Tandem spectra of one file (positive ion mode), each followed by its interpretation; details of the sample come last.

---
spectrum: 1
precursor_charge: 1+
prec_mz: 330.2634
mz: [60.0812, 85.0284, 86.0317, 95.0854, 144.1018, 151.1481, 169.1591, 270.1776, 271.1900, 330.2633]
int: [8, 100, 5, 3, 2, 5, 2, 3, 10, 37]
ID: Lipid: CAR 11:0 (C18H35NO4, [M+H]+). Elutes at 4.7 min.
Assigned peaks: m/z 60.0812 C3H10N+; m/z 85.0284 C4H5O2+; m/z 151.1481 C11H19+; m/z 271.1900 C15H27O4+ (loss of C3H9N); m/z 330.2633 C18H36NO4+ (precursor)

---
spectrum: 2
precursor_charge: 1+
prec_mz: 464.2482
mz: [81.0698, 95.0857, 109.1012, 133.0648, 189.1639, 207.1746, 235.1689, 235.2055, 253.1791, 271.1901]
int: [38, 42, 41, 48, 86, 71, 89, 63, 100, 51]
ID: C21H38NO10+; most likely C21H34O10 as [M+NH4]+. No structure assigned. Estimated probability 0.94. Elutes at 4.8 min.
Assigned peaks: m/z 81.0698 C6H9+; m/z 95.0857 C7H11+; m/z 109.1012 C8H13+; m/z 133.0648 C9H9O+; m/z 189.1639 C14H21+; m/z 207.1746 C14H23O+; m/z 235.1689 C15H23O2+; m/z 235.2055 C16H27O+; m/z 253.1791 C15H25O3+; m/z 271.1901 C15H27O4+

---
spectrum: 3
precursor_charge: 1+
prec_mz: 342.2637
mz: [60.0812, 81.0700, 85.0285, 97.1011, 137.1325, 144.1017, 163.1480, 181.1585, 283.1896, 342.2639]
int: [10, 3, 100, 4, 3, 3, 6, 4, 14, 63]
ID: CAR 12:1, C19H35NO4, [M+H]+; acylcarnitine by its class-specific fragments. Elutes at 4.8 min.
Assigned peaks: m/z 60.0812 C3H10N+; m/z 85.0285 C4H5O2+; m/z 97.1011 C7H13+; m/z 163.1480 C12H19+; m/z 181.1585 C12H21O+; m/z 283.1896 C16H27O4+ (loss of C3H9N); m/z 342.2639 C19H36NO4+ (precursor)

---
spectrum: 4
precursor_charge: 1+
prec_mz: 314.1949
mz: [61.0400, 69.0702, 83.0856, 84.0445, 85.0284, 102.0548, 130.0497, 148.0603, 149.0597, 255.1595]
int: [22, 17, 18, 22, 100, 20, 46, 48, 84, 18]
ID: Lipid: CAR 9:2;O (C16H27NO5, [M+H]+). Only the carbons, unsaturation and extra oxygens of the chain are known. Elutes at 4.8 min.
Assigned peaks: m/z 69.0702 C5H9+; m/z 83.0856 C6H11+; m/z 84.0445 C4H6NO+; m/z 85.0284 C4H5O2+; m/z 102.0548 C4H8NO2+; m/z 130.0497 C5H8NO3+; m/z 148.0603 C5H10NO4+; m/z 149.0597 C9H9O2+; m/z 255.1595 C14H23O4+ (loss of C2H5NO)

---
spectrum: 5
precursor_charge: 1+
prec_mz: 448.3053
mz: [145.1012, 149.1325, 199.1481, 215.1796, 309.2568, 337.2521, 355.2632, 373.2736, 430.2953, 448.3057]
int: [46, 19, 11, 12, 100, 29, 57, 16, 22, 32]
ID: Ion formula C26H42NO5+; adduct and structure open. Class: Steroids and steroid derivatives. Estimated probability 1.00. Elutes at 4.8 min.
Assigned peaks: m/z 145.1012 C11H13+; m/z 149.1325 C11H17+; m/z 199.1481 C15H19+; m/z 215.1796 C16H23+; m/z 309.2568 C23H33+; m/z 337.2521 C24H33O+; m/z 355.2632 C24H35O2+ (loss of C2H7NO3); m/z 373.2736 C24H37O3+ (loss of C2H5NO2); m/z 430.2953 C26H40NO4+ (loss of H2O); m/z 448.3057 C26H42NO5+ (precursor)

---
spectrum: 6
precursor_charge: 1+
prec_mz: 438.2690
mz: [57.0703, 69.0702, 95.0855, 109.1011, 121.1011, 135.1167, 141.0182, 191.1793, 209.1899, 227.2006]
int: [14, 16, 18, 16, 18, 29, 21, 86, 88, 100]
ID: C20H40NO9+; most likely C20H36O9 as [M+NH4]+. No structure assigned. Class: Fatty Acyls. Estimated probability 0.99. Elutes at 4.8 min.
Assigned peaks: m/z 57.0703 C4H9+; m/z 69.0702 C5H9+; m/z 95.0855 C7H11+; m/z 109.1011 C8H13+; m/z 121.1011 C9H13+; m/z 135.1167 C10H15+; m/z 141.0182 C6H5O4+; m/z 191.1793 C14H23+; m/z 209.1899 C14H25O+; m/z 227.2006 C14H27O2+

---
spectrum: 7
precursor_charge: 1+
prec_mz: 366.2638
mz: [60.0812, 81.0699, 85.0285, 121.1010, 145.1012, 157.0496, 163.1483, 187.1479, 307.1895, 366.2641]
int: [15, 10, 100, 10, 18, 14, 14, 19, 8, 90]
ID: [M+H]+ of CAR 14:3, C21H35NO4 (rule-based lipid annotation). The chain is known only by its carbons and double bonds. Elutes at 4.8 min.
Assigned peaks: m/z 60.0812 C3H10N+; m/z 81.0699 C6H9+; m/z 85.0285 C4H5O2+; m/z 121.1010 C9H13+; m/z 145.1012 C11H13+; m/z 157.0496 C7H9O4+; m/z 163.1483 C12H19+; m/z 187.1479 C14H19+; m/z 307.1895 C18H27O4+ (loss of C3H9N); m/z 366.2641 C21H36NO4+ (precursor)

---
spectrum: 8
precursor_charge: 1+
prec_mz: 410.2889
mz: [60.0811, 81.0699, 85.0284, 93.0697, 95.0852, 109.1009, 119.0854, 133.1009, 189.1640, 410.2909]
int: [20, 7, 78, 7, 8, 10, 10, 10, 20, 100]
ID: Level 3: CAR 16:3;O | C23H39NO5 | [M+H]+. The places of the oxygens and of any double bond are not determined. Elutes at 4.9 min.
Assigned peaks: m/z 60.0811 C3H10N+; m/z 81.0699 C6H9+; m/z 85.0284 C4H5O2+; m/z 93.0697 C7H9+; m/z 95.0852 C7H11+; m/z 109.1009 C8H13+; m/z 119.0854 C9H11+; m/z 133.1009 C10H13+; m/z 189.1640 C14H21+; m/z 410.2909 C23H40NO5+ (precursor)

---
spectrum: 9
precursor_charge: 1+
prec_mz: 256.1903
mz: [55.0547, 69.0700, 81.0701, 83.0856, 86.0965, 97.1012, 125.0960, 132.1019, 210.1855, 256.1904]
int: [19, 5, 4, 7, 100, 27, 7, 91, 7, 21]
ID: C14H26NO3+; most likely C14H25NO3 as [M+H]+. No structure assigned. Class: Carboxylic acids and derivatives. Estimated probability 0.84. Elutes at 4.9 min.
Assigned peaks: m/z 55.0547 C4H7+; m/z 69.0700 C5H9+; m/z 81.0701 C6H9+; m/z 83.0856 C6H11+; m/z 86.0965 C5H12N+; m/z 97.1012 C7H13+; m/z 125.0960 C8H13O+; m/z 132.1019 C6H14NO2+; m/z 210.1855 C13H24NO+ (loss of CH2O2); m/z 256.1904 C14H26NO3+ (precursor)

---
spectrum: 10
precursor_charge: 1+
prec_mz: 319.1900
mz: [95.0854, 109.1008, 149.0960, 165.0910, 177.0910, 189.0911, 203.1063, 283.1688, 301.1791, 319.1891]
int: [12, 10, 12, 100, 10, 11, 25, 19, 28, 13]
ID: Ion formula C19H27O4+; adduct and structure open. Estimated probability 1.00. Elutes at 4.9 min.
Assigned peaks: m/z 95.0854 C7H11+; m/z 109.1008 C8H13+; m/z 149.0960 C10H13O+; m/z 165.0910 C10H13O2+; m/z 177.0910 C11H13O2+; m/z 189.0911 C12H13O2+; m/z 203.1063 C13H15O2+; m/z 283.1688 C19H23O2+ (loss of 2 H2O); m/z 301.1791 C19H25O3+ (loss of H2O); m/z 319.1891 C19H27O4+ (precursor)

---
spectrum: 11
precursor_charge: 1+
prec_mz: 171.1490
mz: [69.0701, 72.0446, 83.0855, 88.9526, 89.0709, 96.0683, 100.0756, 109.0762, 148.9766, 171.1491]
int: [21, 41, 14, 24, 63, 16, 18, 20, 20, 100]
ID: C9H19N2O+; most likely C9H18N2O as [M+H]+. No structure assigned. Estimated probability 0.92. Elutes at 4.9 min.
Assigned peaks: m/z 69.0701 C5H9+; m/z 72.0446 C3H6NO+ (loss of C6H13N); m/z 83.0855 C6H11+ (loss of C3H8N2O); m/z 89.0709 C3H9N2O+ (loss of C6H10); m/z 100.0756 C5H10NO+ (loss of C4H9N); m/z 109.0762 C6H9N2+ (loss of C3H10O); m/z 171.1491 C9H19N2O+ (precursor)

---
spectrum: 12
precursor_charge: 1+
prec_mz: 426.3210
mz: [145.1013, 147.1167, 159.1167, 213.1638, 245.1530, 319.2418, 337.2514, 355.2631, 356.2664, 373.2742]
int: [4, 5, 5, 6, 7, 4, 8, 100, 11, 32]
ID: [M+NH4]+ of cholic acid (C24H40O5); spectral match. CC(CCC(=O)O)C1CCC2C3C(O)CC4CC(O)CCC4(C)C3CC(O)C12C No standard was run, so an isomer is possible. Compound class: Lipids and lipid-like molecules > Steroids and steroid derivatives. Elutes at 4.9 min.
Assigned peaks: m/z 145.1013 C11H13+; m/z 147.1167 C11H15+; m/z 159.1167 C12H15+; m/z 213.1638 C16H21+; m/z 337.2514 C24H33O+ (loss of H11NO4); m/z 355.2631 C24H35O2+ (loss of H9NO3); m/z 373.2742 C24H37O3+ (loss of 2 H2O + NH3)

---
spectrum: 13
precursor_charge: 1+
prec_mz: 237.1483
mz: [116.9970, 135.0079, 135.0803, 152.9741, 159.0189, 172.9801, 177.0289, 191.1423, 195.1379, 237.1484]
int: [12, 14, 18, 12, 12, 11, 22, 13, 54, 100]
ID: Ion formula C14H21O3+; adduct and structure open. Estimated probability 0.99. Elutes at 5.0 min.
Assigned peaks: m/z 135.0803 C9H11O+; m/z 191.1423 C13H19O+ (loss of CH2O2); m/z 195.1379 C12H19O2+ (loss of C2H2O); m/z 237.1484 C14H21O3+ (precursor)

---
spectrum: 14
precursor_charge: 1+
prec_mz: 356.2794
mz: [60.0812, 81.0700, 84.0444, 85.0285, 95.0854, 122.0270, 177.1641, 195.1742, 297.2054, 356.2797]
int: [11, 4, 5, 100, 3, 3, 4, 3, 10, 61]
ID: [M+H]+ of CAR 13:1, C20H37NO4 (rule-based lipid annotation). Double-bond position and branching are not determined. Elutes at 5.0 min.
Assigned peaks: m/z 60.0812 C3H10N+; m/z 84.0444 C4H6NO+; m/z 85.0285 C4H5O2+; m/z 297.2054 C17H29O4+ (loss of C3H9N); m/z 356.2797 C20H38NO4+ (precursor)

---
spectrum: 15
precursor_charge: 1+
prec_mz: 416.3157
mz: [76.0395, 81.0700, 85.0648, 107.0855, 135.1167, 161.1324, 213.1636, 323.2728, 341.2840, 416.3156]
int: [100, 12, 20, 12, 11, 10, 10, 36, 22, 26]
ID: Ion formula C26H42NO3+; adduct and structure open. Estimated probability 1.00. Elutes at 5.1 min.
Assigned peaks: m/z 76.0395 C2H6NO2+; m/z 81.0700 C6H9+; m/z 85.0648 C5H9O+; m/z 107.0855 C8H11+; m/z 135.1167 C10H15+; m/z 161.1324 C12H17+; m/z 213.1636 C16H21+; m/z 323.2728 C24H35+ (loss of C2H7NO3); m/z 341.2840 C24H37O+ (loss of C2H5NO2); m/z 416.3156 C26H42NO3+ (precursor)

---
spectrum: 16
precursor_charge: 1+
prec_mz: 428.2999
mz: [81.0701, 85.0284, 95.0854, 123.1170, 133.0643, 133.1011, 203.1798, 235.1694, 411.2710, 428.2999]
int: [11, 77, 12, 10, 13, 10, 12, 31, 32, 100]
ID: [M+H]+ of CAR 16:2;O2, C23H41NO6 (rule-based lipid annotation). The places of the oxygens and of any double bond are not determined. Elutes at 5.1 min.
Assigned peaks: m/z 81.0701 C6H9+; m/z 85.0284 C4H5O2+; m/z 95.0854 C7H11+; m/z 123.1170 C9H15+; m/z 133.0643 C9H9O+; m/z 133.1011 C10H13+; m/z 203.1798 C15H23+; m/z 235.1694 C15H23O2+; m/z 428.2999 C23H42NO6+ (precursor)

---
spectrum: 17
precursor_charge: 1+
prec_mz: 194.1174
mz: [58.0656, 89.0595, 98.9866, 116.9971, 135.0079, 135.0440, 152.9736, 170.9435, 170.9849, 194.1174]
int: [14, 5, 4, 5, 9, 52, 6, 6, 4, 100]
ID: Ion formula C11H16NO2+; adduct and structure open. Estimated probability 0.96. Elutes at 5.2 min.
Assigned peaks: m/z 58.0656 C3H8N+; m/z 135.0440 C8H7O2+ (loss of C3H9N); m/z 194.1174 C11H16NO2+ (precursor)

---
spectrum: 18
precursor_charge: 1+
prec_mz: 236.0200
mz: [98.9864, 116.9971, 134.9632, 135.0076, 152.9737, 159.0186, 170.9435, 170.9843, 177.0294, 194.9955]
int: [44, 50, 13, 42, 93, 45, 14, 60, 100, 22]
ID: No confident match or formula. Elutes at 5.3 min.

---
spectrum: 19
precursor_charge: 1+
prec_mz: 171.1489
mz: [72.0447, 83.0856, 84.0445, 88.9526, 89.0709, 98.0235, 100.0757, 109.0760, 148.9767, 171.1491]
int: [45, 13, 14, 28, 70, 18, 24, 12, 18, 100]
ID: C9H19N2O+; most likely C9H18N2O as [M+H]+. No structure assigned. Estimated probability 0.95. Elutes at 5.5 min.
Assigned peaks: m/z 72.0447 C3H6NO+ (loss of C6H13N); m/z 83.0856 C6H11+ (loss of C3H8N2O); m/z 84.0445 C4H6NO+ (loss of C5H13N); m/z 89.0709 C3H9N2O+ (loss of C6H10); m/z 100.0757 C5H10NO+ (loss of C4H9N); m/z 109.0760 C6H9N2+ (loss of C3H10O); m/z 171.1491 C9H19N2O+ (precursor)

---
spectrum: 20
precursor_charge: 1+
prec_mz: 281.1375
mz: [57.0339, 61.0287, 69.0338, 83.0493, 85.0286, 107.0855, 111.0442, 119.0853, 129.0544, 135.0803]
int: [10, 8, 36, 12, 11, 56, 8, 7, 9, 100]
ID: Ion formula C15H21O5+; adduct and structure open. Estimated probability 1.00. Elutes at 5.5 min.
Candidates for C15H22O6 [M+H-H2O]+, with the chance of each: Cc1ccc(C2OC(CO)C(O)C(C(O)CO)O2)cc1C (0.27); Cc1ccc(C2OCC(O)C(C(O)C(O)CO)O2)cc1C (0.09); Cc1ccc(C2OCC(O)C(C(O)C(O)CO)O2)c(C)c1 (0.07); not listed (0.57)
Assigned peaks: m/z 57.0339 C3H5O+; m/z 61.0287 C2H5O2+; m/z 69.0338 C4H5O+; m/z 83.0493 C5H7O+; m/z 85.0286 C4H5O2+; m/z 107.0855 C8H11+; m/z 111.0442 C6H7O2+; m/z 119.0853 C9H11+; m/z 129.0544 C6H9O3+; m/z 135.0803 C9H11O+

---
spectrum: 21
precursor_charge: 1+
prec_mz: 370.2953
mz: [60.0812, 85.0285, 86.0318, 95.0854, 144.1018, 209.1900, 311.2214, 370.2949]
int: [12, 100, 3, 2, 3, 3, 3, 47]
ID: Fragments are those of a acylcarnitine. Mass fits CAR 14:1, C21H39NO4, as [M+H]+. The chain is known only by its carbons and double bonds. Elutes at 5.5 min.
Assigned peaks: m/z 60.0812 C3H10N+; m/z 85.0285 C4H5O2+; m/z 370.2949 C21H40NO4+ (precursor)

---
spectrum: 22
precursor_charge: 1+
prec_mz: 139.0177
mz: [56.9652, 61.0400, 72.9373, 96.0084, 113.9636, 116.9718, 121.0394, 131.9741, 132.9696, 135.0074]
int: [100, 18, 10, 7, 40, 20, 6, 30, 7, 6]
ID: Unknown. Elutes at 5.8 min.

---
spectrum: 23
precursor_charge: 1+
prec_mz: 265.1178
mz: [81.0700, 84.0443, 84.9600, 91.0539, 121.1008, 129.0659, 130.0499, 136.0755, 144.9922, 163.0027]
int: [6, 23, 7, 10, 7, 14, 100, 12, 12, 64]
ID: [M+H]+ of C13H16N2O4. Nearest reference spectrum Phenylacetylglutamine, NC(=O)CCC(NC(=O)Cc1ccccc1)C(=O)O; the fit is partial, so an isomer is as likely. (Organic acids and derivatives / Carboxylic acids and derivatives). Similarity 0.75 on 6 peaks. Elutes at 6.1 min.
Assigned peaks: m/z 84.0443 C4H6NO+; m/z 91.0539 C7H7+; m/z 129.0659 C5H9N2O2+; m/z 130.0499 C5H8NO3+; m/z 136.0755 C8H10NO+

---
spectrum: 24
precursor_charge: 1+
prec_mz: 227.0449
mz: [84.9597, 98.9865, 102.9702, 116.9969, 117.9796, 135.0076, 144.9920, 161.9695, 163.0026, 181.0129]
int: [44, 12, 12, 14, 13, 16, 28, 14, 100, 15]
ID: Unknown. Elutes at 6.3 min.

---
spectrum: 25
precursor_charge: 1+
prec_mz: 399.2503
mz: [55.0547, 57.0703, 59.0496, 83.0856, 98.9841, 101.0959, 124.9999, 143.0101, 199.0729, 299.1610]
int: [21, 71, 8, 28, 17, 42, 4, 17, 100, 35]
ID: Best structure, with high confidence: Tri(butoxyethyl)phosphate, CCCCOCCOP(=O)(OCCOCCCC)OCCOCCCC (C18H39O7P, [M+H]+). Estimated probability 0.97. Elutes at 6.4 min.
Candidates for C18H39O7P [M+H]+, with the chance of each: Tri(butoxyethyl)phosphate, CCCCOCCOP(=O)(OCCOCCCC)OCCOCCCC (0.97); not listed (0.03)
Assigned peaks: m/z 55.0547 C4H7+; m/z 57.0703 C4H9+ (piece *CCCC); m/z 59.0496 C3H7O+; m/z 83.0856 C6H11+; m/z 98.9841 H4O4P+; m/z 101.0959 C6H13O+ (piece *CCOCCCC); m/z 124.9999 C2H6O4P+; m/z 143.0101 C2H8O5P+; m/z 199.0729 C6H16O5P+; m/z 299.1610 C12H28O6P+ (piece *OP(=O)(OCCOCCCC)OCCOCCCC)

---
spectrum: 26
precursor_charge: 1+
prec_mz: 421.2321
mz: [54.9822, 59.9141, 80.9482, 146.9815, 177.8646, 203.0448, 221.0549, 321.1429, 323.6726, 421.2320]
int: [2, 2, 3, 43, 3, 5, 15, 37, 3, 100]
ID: C18H39NaO7P+; most likely C18H39O7P as [M+Na]+. No structure assigned. Class: Organic phosphoric acids and derivatives. Estimated probability 0.99. Elutes at 6.4 min.
Candidates for C18H39O7P [M+Na]+, with the chance of each: Tri(butoxyethyl)phosphate, CCCCOCCOP(=O)(OCCOCCCC)OCCOCCCC (0.17); not listed (0.83)
Assigned peaks: m/z 146.9815 C2H5NaO4P+; m/z 203.0448 C6H13NaO4P+; m/z 221.0549 C6H15NaO5P+; m/z 321.1429 C12H27NaO6P+; m/z 421.2320 C18H39NaO7P+ (precursor)

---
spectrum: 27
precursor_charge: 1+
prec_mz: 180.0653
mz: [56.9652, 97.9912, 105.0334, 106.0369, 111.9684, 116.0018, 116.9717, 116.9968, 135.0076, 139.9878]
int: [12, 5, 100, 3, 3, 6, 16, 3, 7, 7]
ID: Ion formula C9H10NO3+; adduct and structure open. Class: Benzene and substituted derivatives. Estimated probability 1.00. Elutes at 6.7 min.
Assigned peaks: m/z 105.0334 C7H5O+ (loss of C2H5NO2)

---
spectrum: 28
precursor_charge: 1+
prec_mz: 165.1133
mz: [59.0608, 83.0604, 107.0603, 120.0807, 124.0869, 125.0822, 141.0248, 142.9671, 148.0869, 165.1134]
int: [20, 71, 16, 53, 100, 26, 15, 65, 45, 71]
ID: Ion formula C8H13N4+; adduct and structure open. Estimated probability 0.94. Elutes at 6.7 min.
Assigned peaks: m/z 59.0608 C2H7N2+; m/z 83.0604 C4H7N2+ (loss of C4H6N2); m/z 107.0603 C6H7N2+ (loss of C2H6N2); m/z 124.0869 C6H10N3+ (loss of C2H3N); m/z 125.0822 C5H9N4+ (loss of C3H4); m/z 148.0869 C8H10N3+ (loss of NH3); m/z 165.1134 C8H13N4+ (precursor)

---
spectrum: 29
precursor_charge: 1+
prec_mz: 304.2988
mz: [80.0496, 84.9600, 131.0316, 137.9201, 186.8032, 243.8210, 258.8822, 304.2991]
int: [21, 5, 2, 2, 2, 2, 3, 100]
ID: Cetylpyridinium, CCCCCCCCCCCCCCCC[n+]1ccccc1 or a close isomer (C21H38N, [M]+). Class: Pyridines and derivatives. Estimated probability 0.93. Elutes at 6.8 min.
Candidates for C21H38N [M]+, with the chance of each: Cetylpyridinium, CCCCCCCCCCCCCCCC[n+]1ccccc1 (0.93); not listed (0.07)
Assigned peaks: m/z 80.0496 C5H6N+; m/z 304.2991 C21H38N+ (precursor)

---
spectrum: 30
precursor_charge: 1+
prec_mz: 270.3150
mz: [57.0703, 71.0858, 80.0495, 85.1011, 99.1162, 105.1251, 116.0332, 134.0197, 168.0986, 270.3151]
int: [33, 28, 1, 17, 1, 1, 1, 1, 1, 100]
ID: Ion formula C18H40N+; adduct and structure open. Class: Organonitrogen compounds. Estimated probability 1.00. Elutes at 6.8 min.
Assigned peaks: m/z 57.0703 C4H9+; m/z 71.0858 C5H11+; m/z 85.1011 C6H13+; m/z 99.1162 C7H15+; m/z 270.3151 C18H40N+ (precursor)

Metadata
Source: Homo sapiens
Acquired on: Q Exactive
Preparation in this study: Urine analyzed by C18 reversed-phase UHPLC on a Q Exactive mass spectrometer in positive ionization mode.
Run details: method: C18 RP-UHPLC positive mode, Q Exactive; clinical group: healthy; material: urine
Dataset: SEED Grants - - Urine
Repository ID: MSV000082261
